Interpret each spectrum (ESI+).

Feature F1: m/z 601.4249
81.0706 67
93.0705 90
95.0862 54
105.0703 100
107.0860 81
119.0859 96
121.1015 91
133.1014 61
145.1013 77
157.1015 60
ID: Ion formula C40H57O4+; adduct and structure open. Likely class: Prenol lipids. (p = 1.00). Energy setting: 27.5.
Peaks: 81.0706 C6H9+; 93.0705 C7H9+; 95.0862 C7H11+; 105.0703 C8H9+; 107.0860 C8H11+; 119.0859 C9H11+; 121.1015 C9H13+; 133.1014 C10H13+; 145.1013 C11H13+; 157.1015 C12H13+

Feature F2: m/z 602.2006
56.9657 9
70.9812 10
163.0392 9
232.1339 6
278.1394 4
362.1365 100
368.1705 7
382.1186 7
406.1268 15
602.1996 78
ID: Not annotated. Energy setting: 27.5.

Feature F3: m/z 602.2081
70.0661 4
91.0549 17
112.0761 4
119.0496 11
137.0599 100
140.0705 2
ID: Ion C26H36NO15+, likely [M+NH4]+ of C26H32O15; structure open. Likely class: Prenol lipids. (p = 0.99). Energy setting: 27.5.
Peaks: 91.0549 C7H7+; 119.0496 C8H7O+; 137.0599 C8H9O2+
Candidates for C26H32O15 [M+NH4]+, with the chance of each: CC(=O)OCC=C1C(OC2OC(CO)C(O)C(O)C2O)OC=C(C(=O)O)C1CC(=O)OCCc1ccc(O)c(O)c1 (in silico) 11%; other 89%

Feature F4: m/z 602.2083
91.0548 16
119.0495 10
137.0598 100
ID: Ion C26H36NO15+, likely [M+NH4]+ of C26H32O15; structure open. Likely class: Prenol lipids. (p = 0.99). Energy setting: 27.5.
Peaks: 91.0548 C7H7+; 119.0495 C8H7O+; 137.0598 C8H9O2+
Candidates for C26H32O15 [M+NH4]+, with the chance of each: CC(=O)OCC=C1C(OC2OC(CO)C(O)C(O)C2O)OC=C(C(=O)O)C1CC(=O)OCCc1ccc(O)c(O)c1 (in silico) 11%; other 89%

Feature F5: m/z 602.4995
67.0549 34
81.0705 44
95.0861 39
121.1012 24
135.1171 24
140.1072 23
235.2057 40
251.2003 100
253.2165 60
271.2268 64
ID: The ion is best explained as C34H68NO7+. Energy setting: 27.5.
Peaks: 67.0549 C5H7+; 81.0705 C6H9+; 95.0861 C7H11+; 121.1012 C9H13+; 135.1171 C10H15+; 235.2057 C16H27O+; 251.2003 C16H27O2+; 253.2165 C16H29O2+; 271.2268 C16H31O3+

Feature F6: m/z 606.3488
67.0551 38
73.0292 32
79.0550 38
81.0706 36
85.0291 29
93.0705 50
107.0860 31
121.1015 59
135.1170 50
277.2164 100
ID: Ion C29H52NO12+, likely [M+NH4]+ of C29H48O12; structure open. (p = 0.99). Energy setting: 27.5.
Peaks: 67.0551 C5H7+; 73.0292 C3H5O2+; 79.0550 C6H7+; 81.0706 C6H9+; 85.0291 C4H5O2+; 93.0705 C7H9+; 107.0860 C8H11+; 121.1015 C9H13+; 135.1170 C10H15+; 277.2164 C18H29O2+

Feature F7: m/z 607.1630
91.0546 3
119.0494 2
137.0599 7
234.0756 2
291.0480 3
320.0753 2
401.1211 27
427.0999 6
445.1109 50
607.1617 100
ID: Ion C26H32NaO15+, likely [M+Na]+ of C26H32O15; structure open. (p = 0.98). Energy setting: 27.5.
Peaks: 91.0546 C7H7+; 137.0599 C8H9O2+; 291.0480 C12H12NaO7+; 401.1211 C19H22NaO8+; 427.0999 C20H20NaO9+; 445.1109 C20H22NaO10+; 607.1617 C26H32NaO15+ (precursor)

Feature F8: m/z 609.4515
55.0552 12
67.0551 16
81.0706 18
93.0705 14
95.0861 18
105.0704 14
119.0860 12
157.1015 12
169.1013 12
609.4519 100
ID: Ion formula C39H61O5+; adduct and structure open. (p = 0.95). Energy setting: 27.5.
Peaks: 55.0552 C4H7+; 67.0551 C5H7+; 81.0706 C6H9+; 93.0705 C7H9+; 95.0861 C7H11+; 105.0704 C8H9+; 119.0860 C9H11+; 157.1015 C12H13+; 169.1013 C13H13+; 609.4519 C39H61O5+ (precursor)

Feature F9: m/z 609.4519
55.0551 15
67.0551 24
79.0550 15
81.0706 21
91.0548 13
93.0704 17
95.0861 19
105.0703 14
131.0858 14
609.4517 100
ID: Ion formula C39H61O5+; adduct and structure open. (p = 0.95). Energy setting: 27.5.
Peaks: 55.0551 C4H7+; 67.0551 C5H7+; 79.0550 C6H7+; 81.0706 C6H9+; 91.0548 C7H7+; 93.0704 C7H9+; 95.0861 C7H11+; 105.0703 C8H9+; 131.0858 C10H11+; 609.4517 C39H61O5+ (precursor)

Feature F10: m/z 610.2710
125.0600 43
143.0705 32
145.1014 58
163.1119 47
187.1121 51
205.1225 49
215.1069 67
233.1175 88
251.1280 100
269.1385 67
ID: Ion C26H44NO15+, likely [M+NH4]+ of C26H40O15; structure open. (p = 0.98). Energy setting: 27.5.
Peaks: 125.0600 C7H9O2+; 143.0705 C7H11O3+; 145.1014 C11H13+; 163.1119 C11H15O+; 187.1121 C13H15O+; 205.1225 C13H17O2+; 215.1069 C14H15O2+; 233.1175 C14H17O3+; 251.1280 C14H19O4+; 269.1385 C14H21O5+

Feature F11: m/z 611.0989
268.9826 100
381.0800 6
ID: Unknown. Energy setting: 27.5.

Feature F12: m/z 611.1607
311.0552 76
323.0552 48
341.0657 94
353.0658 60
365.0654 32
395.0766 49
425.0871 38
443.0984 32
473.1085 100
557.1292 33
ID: Ion formula C27H31O16+; adduct and structure open. (p = 1.00). Energy setting: 27.5.
Peaks: 311.0552 C17H11O6+; 323.0552 C18H11O6+; 341.0657 C18H13O7+; 353.0658 C19H13O7+; 443.0984 C22H19O10+; 473.1085 C23H21O11+; 557.1292 C27H25O13+ (loss of 3 H2O)

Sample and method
Species named by the depositors: Osmanthus fragrans
Acquired on: Q Exactive
Study: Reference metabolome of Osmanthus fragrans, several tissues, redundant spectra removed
